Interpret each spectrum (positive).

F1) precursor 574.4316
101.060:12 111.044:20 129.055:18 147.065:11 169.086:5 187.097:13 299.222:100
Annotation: The ion is C31H60NO8+. Eluted at 713 s.
Peak assignments: 101.060: C5H9O2+ | 111.044: C6H7O2+ | 129.055: C6H9O3+ | 147.065: C6H11O4+ | 169.086: C9H13O3+ | 187.097: C9H15O4+ | 299.222: C17H31O4+

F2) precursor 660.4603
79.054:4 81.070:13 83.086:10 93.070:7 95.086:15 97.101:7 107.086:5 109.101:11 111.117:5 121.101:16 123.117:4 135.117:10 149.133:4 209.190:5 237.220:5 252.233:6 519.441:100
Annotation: PE 30:2, C35H66NO8P, [M+H]+; phosphatidylethanolamine by its class-specific fragments. Only the total of carbons and double bonds is known. Eluted at 653 s.
Peak assignments: 79.054: C6H7+ | 81.070: C6H9+ | 83.086: C6H11+ | 93.070: C7H9+ | 95.086: C7H11+ | 97.101: C7H13+ | 107.086: C8H11+ | 109.101: C8H13+ | 111.117: C8H15+ | 121.101: C9H13+ | 135.117: C10H15+ | 149.133: C11H17+ | 209.190: C14H25O+ | 252.233: C16H30NO+ | 519.441: C33H59O4+

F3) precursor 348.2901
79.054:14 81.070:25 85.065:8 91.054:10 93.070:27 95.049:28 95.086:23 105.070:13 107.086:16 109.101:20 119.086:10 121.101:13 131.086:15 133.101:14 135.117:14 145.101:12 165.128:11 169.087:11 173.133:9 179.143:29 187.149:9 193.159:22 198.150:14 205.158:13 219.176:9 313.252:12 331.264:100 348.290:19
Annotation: The ion is C22H38NO2+. Eluted at 667 s.
Peak assignments: 79.054: C6H7+ | 81.070: C6H9+ | 85.065: C5H9O+ | 91.054: C7H7+ | 93.070: C7H9+ | 95.049: C6H7O+ | 95.086: C7H11+ | 105.070: C8H9+ | 107.086: C8H11+ | 109.101: C8H13+ | 119.086: C9H11+ | 121.101: C9H13+ | 131.086: C10H11+ | 133.101: C10H13+ | 135.117: C10H15+ | 145.101: C11H13+ | 165.128: C11H17O+ | 173.133: C13H17+ | 179.143: C12H19O+ | 187.149: C14H19+ | 193.159: C13H21O+ | 198.150: C11H20NO2+ | 205.158: C14H21O+ | 313.252: C22H33O+ | 331.264: C22H35O2+ | 348.290: C22H38NO2+ precursor

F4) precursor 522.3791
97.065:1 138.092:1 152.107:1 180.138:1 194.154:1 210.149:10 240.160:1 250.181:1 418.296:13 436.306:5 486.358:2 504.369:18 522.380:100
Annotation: The ion is C30H52NO6+. Eluted at 594 s.
Peak assignments: 138.092: C8H12NO+ | 180.138: C11H18NO+ | 194.154: C12H20NO+ | 210.149: C12H20NO2+ | 240.160: C13H22NO3+ | 250.181: C15H24NO2+ | 418.296: C25H40NO4+ | 436.306: C25H42NO5+ | 486.358: C30H48NO4+ | 504.369: C30H50NO5+ | 522.380: C30H52NO6+ precursor

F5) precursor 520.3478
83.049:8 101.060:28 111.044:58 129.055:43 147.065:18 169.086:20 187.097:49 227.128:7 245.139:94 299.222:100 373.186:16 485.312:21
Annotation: C26H50NO9+; most likely C26H46O9 as [M+NH4]+. No structure assigned. Eluted at 639 s.
Peak assignments: 83.049: C5H7O+ | 101.060: C5H9O2+ | 111.044: C6H7O2+ | 129.055: C6H9O3+ | 147.065: C6H11O4+ | 169.086: C9H13O3+ | 187.097: C9H15O4+ | 227.128: C12H19O4+ | 245.139: C12H21O5+ | 299.222: C17H31O4+ | 485.312: C26H45O8+

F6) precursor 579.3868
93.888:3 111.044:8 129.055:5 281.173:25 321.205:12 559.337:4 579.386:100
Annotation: C31H56NaO8+; most likely C31H56O8 as [M+Na]+. No structure assigned. Eluted at 714 s.
Peak assignments: 111.044: C6H7O2+ | 129.055: C6H9O3+ | 281.173: C14H26NaO4+ | 321.205: C17H30NaO4+ | 579.386: C31H56NaO8+ precursor

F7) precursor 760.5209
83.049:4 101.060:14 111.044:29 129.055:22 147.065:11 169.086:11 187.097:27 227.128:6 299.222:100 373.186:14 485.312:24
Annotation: C40H74NO12+; most likely C40H70O12 as [M+NH4]+. No structure assigned. Eluted at 714 s.
Peak assignments: 83.049: C5H7O+ | 101.060: C5H9O2+ | 111.044: C6H7O2+ | 129.055: C6H9O3+ | 147.065: C6H11O4+ | 169.086: C9H13O3+ | 187.097: C9H15O4+ | 227.128: C12H19O4+ | 299.222: C17H31O4+ | 373.186: C18H29O8+ | 485.312: C26H45O8+

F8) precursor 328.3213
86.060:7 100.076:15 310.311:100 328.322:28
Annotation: C20H42NO2+; most likely C20H41NO2 as [M+H]+. No structure assigned. Eluted at 621 s.
Peak assignments: 86.060: C4H8NO+ | 100.076: C5H10NO+ | 310.311: C20H40NO+ | 328.322: C20H42NO2+ precursor

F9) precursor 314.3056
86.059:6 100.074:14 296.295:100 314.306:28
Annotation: C19H40NO2+; most likely C19H39NO2 as [M+H]+. No structure assigned. Eluted at 606 s.
Peak assignments: 296.295: C19H38NO+ | 314.306: C19H40NO2+ precursor

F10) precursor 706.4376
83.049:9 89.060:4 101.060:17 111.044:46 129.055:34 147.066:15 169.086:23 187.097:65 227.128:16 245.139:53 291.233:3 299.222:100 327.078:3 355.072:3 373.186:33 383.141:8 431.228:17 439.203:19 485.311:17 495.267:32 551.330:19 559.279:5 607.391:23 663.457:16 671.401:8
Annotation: The ion is C35H64NO13+. Eluted at 652 s.
Peak assignments: 83.049: C5H7O+ | 89.060: C4H9O2+ | 101.060: C5H9O2+ | 111.044: C6H7O2+ | 129.055: C6H9O3+ | 147.066: C6H11O4+ | 169.086: C9H13O3+ | 187.097: C9H15O4+ | 227.128: C12H19O4+ | 245.139: C12H21O5+ | 299.222: C17H31O4+ | 373.186: C18H29O8+ | 431.228: C21H35O9+ | 485.311: C26H45O8+ | 671.401: C35H59O12+

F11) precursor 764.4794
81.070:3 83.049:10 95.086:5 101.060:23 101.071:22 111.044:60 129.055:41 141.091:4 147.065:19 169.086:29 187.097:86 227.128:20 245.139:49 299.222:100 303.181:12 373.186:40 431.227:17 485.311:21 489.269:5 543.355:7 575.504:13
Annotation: C38H70NO14+; most likely C38H66O14 as [M+NH4]+. No structure assigned. Eluted at 657 s.
Peak assignments: 83.049: C5H7O+ | 95.086: C7H11+ | 101.060: C5H9O2+ | 111.044: C6H7O2+ | 129.055: C6H9O3+ | 147.065: C6H11O4+ | 169.086: C9H13O3+ | 187.097: C9H15O4+ | 227.128: C12H19O4+ | 245.139: C12H21O5+ | 299.222: C17H31O4+ | 303.181: C15H27O6+ | 373.186: C18H29O8+ | 431.227: C21H35O9+ | 485.311: C26H45O8+ | 489.269: C24H41O10+ | 543.355: C29H51O9+

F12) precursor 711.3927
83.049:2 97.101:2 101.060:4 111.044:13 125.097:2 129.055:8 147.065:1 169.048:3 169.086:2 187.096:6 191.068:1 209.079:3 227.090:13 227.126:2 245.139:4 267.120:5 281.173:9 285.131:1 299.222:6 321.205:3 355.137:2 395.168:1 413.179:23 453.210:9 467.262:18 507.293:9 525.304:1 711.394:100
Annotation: C35H60NaO13+; most likely C35H60O13 as [M+Na]+. No structure assigned. Eluted at 651 s.
Peak assignments: 83.049: C5H7O+ | 97.101: C7H13+ | 101.060: C5H9O2+ | 111.044: C6H7O2+ | 125.097: C8H13O+ | 129.055: C6H9O3+ | 147.065: C6H11O4+ | 169.048: C6H10NaO4+ | 169.086: C9H13O3+ | 187.096: C9H15O4+ | 191.068: C9H12NaO3+ | 209.079: C9H14NaO4+ | 227.090: C9H16NaO5+ | 227.126: C10H20NaO4+ | 245.139: C12H21O5+ | 267.120: C12H20NaO5+ | 281.173: C14H26NaO4+ | 299.222: C17H31O4+ | 321.205: C17H30NaO4+ | 355.137: C15H24NaO8+ | 395.168: C18H28NaO8+ | 413.179: C18H30NaO9+ | 453.210: C21H34NaO9+ | 467.262: C23H40NaO8+ | 507.293: C26H44NaO8+ | 711.394: C35H60NaO13+ precursor

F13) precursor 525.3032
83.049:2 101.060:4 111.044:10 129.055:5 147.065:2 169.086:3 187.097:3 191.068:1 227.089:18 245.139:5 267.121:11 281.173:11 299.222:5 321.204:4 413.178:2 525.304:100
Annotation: C26H46NaO9+; most likely C26H46O9 as [M+Na]+. No structure assigned. Eluted at 639 s.
Peak assignments: 83.049: C5H7O+ | 101.060: C5H9O2+ | 111.044: C6H7O2+ | 129.055: C6H9O3+ | 147.065: C6H11O4+ | 169.086: C9H13O3+ | 187.097: C9H15O4+ | 191.068: C9H12NaO3+ | 227.089: C9H16NaO5+ | 245.139: C12H21O5+ | 267.121: C12H20NaO5+ | 281.173: C14H26NaO4+ | 299.222: C17H31O4+ | 321.204: C17H30NaO4+ | 413.178: C18H30NaO9+ | 525.304: C26H46NaO9+ precursor

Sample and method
Source given for the study: environmental samples
Acquired on: Q Exactive
Preparation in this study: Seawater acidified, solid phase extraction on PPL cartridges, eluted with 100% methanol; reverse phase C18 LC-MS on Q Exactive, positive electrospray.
Extract: solid phase extraction (PPL), methanol
Method: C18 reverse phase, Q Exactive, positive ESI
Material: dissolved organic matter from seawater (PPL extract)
Data set: Lab ETNP 2017 and 2018
Keywords: DOM, marine metabolomes
